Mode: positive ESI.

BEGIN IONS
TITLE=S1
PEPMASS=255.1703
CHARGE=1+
55.0549 26 C4H7+
58.0294 11 C2H4NO+
70.0658 4 C4H8N+
83.0498 3
83.0861 100 C6H11+
86.0606 3
95.0498 2
100.0396 4
100.1125 15 C6H14N+
110.0603 2
111.0445 3
111.0807 3
123.0803 2
126.0552 5 C6H8NO2+
128.1072 97 C7H14NO+
135.0805 3
145.1337 4 C7H17N2O+
149.0608 2
149.0968 3
153.0903 2
156.1380 2
163.0754 3
167.0698 2
181.1013 3
191.1062 3
196.1333 6 C11H18NO2+ (C2H5NO lost)
199.1444 7 C10H19N2O2+ (C3H4O lost)
209.0789 3
209.0978 2
210.1485 6
213.1593 7
227.1056 3
227.1754 13 C12H23N2O2+ (CO lost)
237.1620 3
238.1434 5
255.1707 12 C13H23N2O3+ precursor
END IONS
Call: The ion is C13H23N2O3+. Confidence 0.99. Eluted at 3.0 min.

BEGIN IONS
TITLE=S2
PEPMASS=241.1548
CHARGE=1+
55.0550 3
72.0451 3
83.0861 16 C6H11+
100.0397 43 C4H6NO2+
100.1125 5 C6H14N+
142.1228 4
182.1178 13 C10H16NO2+ (C2H5NO lost)
195.1493 7 C11H19N2O+ (CH2O2 lost)
199.1442 100 C10H19N2O2+ (C2H2O lost)
223.1443 4
241.1547 20 C12H21N2O3+ precursor
END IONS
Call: The ion is C12H21N2O3+. Class: Carboxylic acids and derivatives. Confidence 0.99. Eluted at 3.3 min.

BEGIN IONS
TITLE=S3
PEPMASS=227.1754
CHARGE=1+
55.0549 6 C4H7+
83.0861 7 C6H11+
100.1125 100 C6H14N+
209.1649 18 C12H21N2O+ (H2O lost)
227.1755 20 C12H23N2O2+ precursor
END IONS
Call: The ion is C12H23N2O2+. Possibly formed in the source. Confidence 1.00. Eluted at 3.2 min.

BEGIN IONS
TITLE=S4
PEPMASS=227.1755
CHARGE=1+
55.0549 8 C4H7+
83.0861 13 C6H11+
100.0398 5 C4H6NO2+
100.1125 100 C6H14N+
128.1072 3
199.1466 4
209.1649 17 C12H21N2O+ (H2O lost)
227.1754 24 C12H23N2O2+ precursor
END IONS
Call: The ion is C12H23N2O2+. Confidence 1.00. Eluted at 3.0 min.

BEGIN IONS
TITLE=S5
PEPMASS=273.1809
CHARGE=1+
55.0550 12 C4H7+
58.0294 6 C2H4NO+
83.0861 62 C6H11+
86.0606 3
100.1125 18 C6H14N+
101.0603 3
111.0446 3
128.1071 100 C7H14NO+
145.1336 14 C7H17N2O+
156.1383 5 C9H18NO+
182.1170 3
199.1443 6 C10H19N2O2+ (C3H6O2 lost)
227.1754 13 C12H23N2O2+ (CH2O2 lost)
237.1592 2
255.1703 34 C13H23N2O3+ (H2O lost)
END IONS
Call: Likely formula C13H24N2O4 ([M+H]+, ion C13H25N2O4+). Confidence 0.94. Eluted at 3.0 min.

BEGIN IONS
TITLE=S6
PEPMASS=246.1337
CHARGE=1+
55.0550 4 C4H7+
74.0966 4
79.0723 4
83.0860 20 C6H11+
86.0604 12 C4H8NO+
100.0397 47 C4H6NO2+
100.0760 5 C5H10NO+
101.0234 8 C4H5O3+
114.0916 5 C6H12NO+
128.1073 100 C7H14NO+
158.0952 4
168.1029 6 C9H14NO2+ (C2H6O3 lost)
182.1183 22 C10H16NO2+ (CH2O2 + H2O lost)
200.0769 5
200.1061 4
218.1180 5
219.1751 18
228.0285 5
228.0638 5
228.1230 17 C11H18NO4+ (H2O lost)
END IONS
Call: Likely formula C11H19NO5 ([M+H]+, ion C11H20NO5+). Confidence 0.97. Eluted at 3.1 min.
Possible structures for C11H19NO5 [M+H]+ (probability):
- 6-(3-carboxypropanoylamino)-2-methylhexanoic acid, CC(CCCCNC(=O)CCC(=O)O)C(=O)O 0.13
- O=C(O)CCCCCCNC(=O)CCC(=O)O (in silico) 0.04
- other 0.83

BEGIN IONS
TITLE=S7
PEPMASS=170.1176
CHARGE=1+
55.0548 5 C4H7+
67.0549 41 C5H7+
81.0702 3
83.0859 2
91.0545 4
92.0499 4 C6H6N+ (C3H10O2 lost)
93.0575 5
93.0704 25 C7H9+ (C2H7NO2 lost)
110.0599 3
110.0684 4
110.0968 25 C7H12N+ (C2H4O2 lost)
111.0448 2
111.0808 43 C7H11O+ (C2H5NO lost)
112.0476 2
114.1275 2
124.0755 2
128.0708 2
128.1072 100 C7H14NO+ (C2H2O lost)
128.9510 11
146.9615 7
152.1069 4
170.1170 15 C9H16NO2+ precursor
END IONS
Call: The ion is C9H16NO2+. Confidence 0.99. Eluted at 3.0 min.

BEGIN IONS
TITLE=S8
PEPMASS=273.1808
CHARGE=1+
55.0186 3
55.0550 7 C4H7+
60.0451 13 C2H6NO+
72.0450 28 C3H6NO+
83.0861 26 C6H11+
87.0446 8 C4H7O2+
100.0397 29 C4H6NO2+
100.1125 85 C6H14N+
114.0916 5 C6H12NO+
115.0393 44 C5H7O3+
142.1227 93 C8H16NO+
159.1492 19 C8H19N2O+
182.1177 45 C10H16NO2+ (C3H9NO2 lost)
199.1441 100 C10H19N2O2+ (C3H6O2 lost)
200.1281 17 C10H18NO3+ (C3H7NO lost)
214.1438 2
231.1703 4
241.1546 93 C12H21N2O3+ (CH4O lost)
273.1821 2 C13H25N2O4+ precursor
END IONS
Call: Likely formula C13H24N2O4 ([M+H]+, ion C13H25N2O4+). Confidence 0.98. Eluted at 3.2 min.
Possible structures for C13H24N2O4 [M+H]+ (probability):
- COC(=O)CCC(=O)NCCCCCCNC(C)=O (in silico) 0.21
- other 0.79

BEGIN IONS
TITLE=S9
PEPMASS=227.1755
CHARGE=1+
55.0549 6 C4H7+
83.0861 6 C6H11+
100.1125 100 C6H14N+
209.1648 17 C12H21N2O+ (H2O lost)
227.1755 19 C12H23N2O2+ precursor
END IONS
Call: The ion is C12H23N2O2+. Confidence 1.00. Eluted at 3.1 min.

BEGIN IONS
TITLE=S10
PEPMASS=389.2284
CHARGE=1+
55.0550 9 C4H7+
69.0341 5 C4H5O+
71.0498 8 C4H7O+
74.0970 25 C4H12N+
83.0860 11 C6H11+
99.0446 21 C5H7O2+
100.1125 100 C6H14N+
110.0605 30 C6H8NO+
111.0444 6 C6H7O2+
128.0709 7 C6H10NO2+
145.1010 6 C11H13+
159.0806 6 C11H11O+
180.1384 65 C11H18NO+
182.1546 9 C11H20NO+
183.1174 5 C14H15+
197.1646 14 C11H21N2O+
198.1489 53 C11H20NO2+
201.0912 6 C13H13O2+
210.1492 13 C12H20NO2+
211.1118 6 C15H15O+
225.1275 5 C16H17O+
227.1056 6
227.1760 6 C12H23N2O2+
241.1230 5 C16H17O2+
244.1546 17 C12H22NO4+
245.1863 12 C12H25N2O3+
253.1216 6
255.1008 7
261.1816 7 C12H25N2O4+
297.1124 7
307.2014 55
325.1075 6
325.2128 23 C17H29N2O4+ (CH2O2 + H2O lost)
343.1199 7
371.1130 6
371.2184 15 C18H31N2O6+ (H2O lost)
END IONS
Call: Likely formula C18H32N2O7 ([M+H]+, ion C18H33N2O7+). Confidence 0.96. Eluted at 3.3 min.

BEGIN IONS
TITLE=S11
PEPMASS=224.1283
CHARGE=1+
55.0551 3
67.0549 3
69.0705 13 C5H9+
79.0548 11 C6H7+
82.0656 2
83.0497 4 C5H7O+
95.0497 8 C6H7O+
96.0812 100 C6H10N+
97.0652 8 C6H9O+
110.0604 11 C6H8NO+
111.0444 7 C6H7O2+
112.0759 4
114.0917 67 C6H12NO+
122.0600 4
128.0708 2
160.1117 5 C11H14N+ (CH2O2 + H2O lost)
162.1280 2
178.1227 50 C11H16NO+ (CH2O2 lost)
180.1390 5 C11H18NO+ (CO2 lost)
188.1073 2
196.1330 4
206.1177 48 C12H16NO2+ (H2O lost)
224.1282 25 C12H18NO3+ precursor
END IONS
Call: The ion is C12H18NO3+. Confidence 1.00. Eluted at 3.0 min.

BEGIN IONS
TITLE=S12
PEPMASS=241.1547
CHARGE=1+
69.0705 7 C5H9+
71.0862 6 C5H11+
72.0815 7 C4H10N+
96.0813 23 C6H10N+
97.0653 5 C6H9O+
100.0762 3
111.0444 3
114.0917 100 C6H12NO+
114.1280 11 C7H16N+
128.0708 3
178.1225 5 C11H16NO+ (CH5NO2 lost)
206.1177 7 C12H16NO2+ (H2O + NH3 lost)
213.1597 3
223.1809 2
224.1277 5
END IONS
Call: The ion is C12H21N2O3+. Confidence 1.00. Eluted at 3.2 min.

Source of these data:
Source given for the study: environmental samples
Acquired on: Q Exactive HF
Preparation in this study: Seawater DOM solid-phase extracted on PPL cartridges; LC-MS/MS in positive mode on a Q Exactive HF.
Method: LC-MS/MS positive mode, Q Exactive HF
Setting: incubation experiment E2
Material: seawater dissolved organic matter
Extract: PPL solid-phase extraction
Title: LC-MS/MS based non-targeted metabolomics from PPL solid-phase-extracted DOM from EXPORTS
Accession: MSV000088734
